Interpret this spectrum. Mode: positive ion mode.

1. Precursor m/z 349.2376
dominant (> 50 %): 81.070 [C6H9+], 93.070 [C7H9+], 97.065 [C6H9O+], 119.086 [C9H11+], 133.101 [C10H13+], 155.107 [C9H15O2+], 331.191
intermediate (10–50 %): 95.086 [C7H11+], 105.070 [C8H9+], 107.086 [C8H11+]
ID: C21H33O4+; most likely C21H32O4 as [M+H]+. No structure assigned. Retention 8.6 min.

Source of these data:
Source given for the study: Ocean Environmental Samples
Acquired on: Q Exactive
Study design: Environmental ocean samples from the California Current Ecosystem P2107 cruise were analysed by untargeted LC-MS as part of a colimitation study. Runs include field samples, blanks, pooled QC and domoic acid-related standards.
Run details: method: Q Exactive
Title: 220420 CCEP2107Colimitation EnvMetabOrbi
Keywords: Ocean
